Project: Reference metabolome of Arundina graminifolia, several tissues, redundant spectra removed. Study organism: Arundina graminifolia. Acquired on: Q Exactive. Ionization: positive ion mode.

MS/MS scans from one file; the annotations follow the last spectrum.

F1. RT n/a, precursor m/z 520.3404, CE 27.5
[60.0817,7] C3H10N+ / [71.0738,4] / [86.0971,32] C5H12N+ / [98.9847,4] / [125.0001,23] C2H6O4P+ / [184.0735,100] C5H15NO4P+
F2. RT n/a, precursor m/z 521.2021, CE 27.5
[103.0547,58] C8H7+ / [105.0704,4] / [131.0493,100] C9H7O+ / [133.0648,3] / [137.0597,4] / [161.0598,9] C10H9O2+ / [163.0392,8] C9H7O3+ / [163.0755,25] C10H11O2+
F3. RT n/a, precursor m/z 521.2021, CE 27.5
[103.0547,58] C8H7+ / [105.0704,4] / [131.0493,100] C9H7O+ / [133.0648,3] / [137.0597,4] / [161.0598,9] C10H9O2+ / [163.0392,8] C9H7O3+ / [163.0755,25] C10H11O2+
F4. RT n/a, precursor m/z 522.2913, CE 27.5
[71.0499,22] C4H7O+ / [79.0548,20] C6H7+ / [81.0706,88] C6H9+ / [85.0288,19] C4H5O2+ / [93.0704,41] C7H9+ / [95.0862,21] C7H11+ / [105.0186,21] C3H5O4+ / [105.0703,45] C8H9+ / [107.0859,55] C8H11+ / [109.1016,34] C8H13+ / [119.0858,100] C9H11+ / [127.0393,19] C6H7O3+ / [127.1118,23] C8H15O+ / [133.1011,39] C10H13+ / [135.1170,97] C10H15+ / [147.1170,21] C11H15+ / [203.1795,55] C15H23+ / [221.1902,59] C15H25O+
F5. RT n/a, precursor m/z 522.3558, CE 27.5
[60.0817,16] C3H10N+ / [71.0738,7] / [86.0971,49] C5H12N+ / [98.9847,4] H4O4P+ / [104.1075,100] C5H14NO+ / [125.0001,29] C2H6O4P+ / [184.0735,99] C5H15NO4P+ / [504.3454,9] C26H51NO6P+ / [522.3560,26] C26H53NO7P+ precursor
F6. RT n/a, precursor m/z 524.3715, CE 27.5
[60.0817,17] C3H10N+ / [71.0738,7] / [86.0971,52] C5H12N+ / [98.9848,4] H4O4P+ / [104.1075,100] C5H14NO+ / [125.0001,31] C2H6O4P+ / [184.0735,97] C5H15NO4P+ / [506.3610,9] C26H53NO6P+ / [524.3716,27] C26H55NO7P+ precursor
F7. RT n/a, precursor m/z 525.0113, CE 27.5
[98.9759,87] / [116.9863,39] / [134.9964,9] / [240.9883,12] / [258.9983,98] / [274.9758,6] / [277.0086,77] / [282.9998,29] / [298.9780,6] / [301.0106,24] / [316.9879,6] / [359.0010,13] / [382.9995,35] C14H6ClF2N4O5+ / [401.0107,100] / [402.0137,6] / [419.0235,9] C15H6ClF2N8O3+ / [507.0008,6] C17H6ClF2N8O7+ / [525.0132,63] C17H8ClF2N8O8+ precursor
F8. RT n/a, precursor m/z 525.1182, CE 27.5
[241.0500,5] C14H9O4+ / [267.0653,9] C16H11O4+ / [377.0794,3] / [390.0890,3] C26H14O4+• / [391.0961,3] / [407.1364,3] / [420.1008,6] C27H16O5+• / [423.1252,4] C27H19O5+ / [433.1107,3] / [446.0804,3] / [451.1177,4] C28H19O6+ / [461.1027,5] C29H17O6+ / [464.0901,3] C28H16O7+• / [479.1135,6] C29H19O7+ / [481.1278,4] / [492.0843,5] C29H16O8+• / [507.1075,7] C30H19O8+ / [525.1183,100] C30H21O9+ precursor
F9. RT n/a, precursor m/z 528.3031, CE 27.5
[70.0659,100] C4H8N+ / [84.0451,5] C4H6NO+ / [86.0971,17] C5H12N+ / [102.0554,4] C4H8NO2+ / [127.0869,9] C6H11N2O+ / [132.1020,4] C6H14NO2+ / [155.0816,17] C7H11N2O2+ / [159.0766,4] / [183.1492,6] C10H19N2O+ / [187.0715,5] C7H11N2O4+ / [211.1441,5] C11H19N2O2+ / [243.1339,5] C11H19N2O4+ / [284.1240,8] C12H18N3O5+ / [397.2083,11] C18H29N4O6+ / [415.2189,22] C18H31N4O7+ / [528.3035,28] C24H42N5O8+ precursor
F10. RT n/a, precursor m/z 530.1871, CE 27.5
[53.0395,4] / [74.0972,5] / [81.0342,23] C5H5O+ / [85.0290,5] C4H5O2+ / [97.0290,4] C5H5O2+ / [99.0446,15] C5H7O2+ / [103.0395,15] C4H7O3+ / [109.0289,35] C6H5O2+ / [127.0392,100] C6H7O3+ / [145.0494,9] C6H9O4+ / [169.0498,20] C8H9O4+ / [187.0603,21] C8H11O5+ / [229.0708,36] C10H13O6+ / [289.0920,7] C12H17O8+
F11. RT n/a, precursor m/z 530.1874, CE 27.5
[53.0395,4] C4H5+ / [81.0343,20] C5H5O+ / [85.0292,4] C4H5O2+ / [97.0290,4] C5H5O2+ / [99.0446,15] C5H7O2+ / [103.0395,13] C4H7O3+ / [109.0289,34] C6H5O2+ / [127.0393,100] C6H7O3+ / [145.0497,7] C6H9O4+ / [169.0499,20] C8H9O4+ / [187.0604,23] C8H11O5+ / [229.0709,35] C10H13O6+ / [289.0916,7] C12H17O8+
F12. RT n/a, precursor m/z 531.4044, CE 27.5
[55.0551,21] C4H7+ / [67.0551,95] C5H7+ / [69.0707,25] C5H9+ / [79.0550,44] C6H7+ / [81.0706,100] C6H9+ / [83.0862,15] C6H11+ / [91.0548,25] C7H7+ / [93.0705,54] C7H9+ / [95.0861,54] C7H11+ / [105.0704,19] C8H9+ / [107.0860,30] C8H11+ / [109.1016,18] C8H13+ / [119.0859,12] C9H11+ / [121.1015,21] C9H13+ / [133.1013,10] C10H13+ / [149.1327,25] C11H17+ / [159.1169,11] C12H15+ / [531.4053,67] C33H55O5+ precursor

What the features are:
F1 (520.3404): lysophosphatidylcholine; LPC 18:2; C26H50NO7P; [M+H]+. Double-bond position and branching are not determined.
F2 (521.2021): The ion is C26H33O11+.
F3 (521.2021): The ion is C26H33O11+.
F4 (522.2913): Likely formula C24H40O11 ([M+NH4]+, ion C24H44NO11+).
F5 (522.3558): lysophosphatidylcholine; LPC 18:1; C26H52NO7P; [M+H]+. Double-bond position and branching are not determined.
F6 (524.3715): Level 3: LPC 18:0 | C26H54NO7P | [M+H]+. The spectrum gives chain length, not branching or attachment site.
F7 (525.0113): Formula only (level 4): C17H7ClF2N8O8, [M+H]+.
F8 (525.1182): Likely formula C30H20O9 ([M+H]+, ion C30H21O9+).
F9 (528.3031): Likely formula C24H41N5O8 ([M+H]+, ion C24H42N5O8+).
F10 (530.1871): The ion is C23H32NO13+.
F11 (530.1874): Likely formula C23H28O13 ([M+NH4]+, ion C23H32NO13+).
F12 (531.4044): The ion is C33H55O5+.
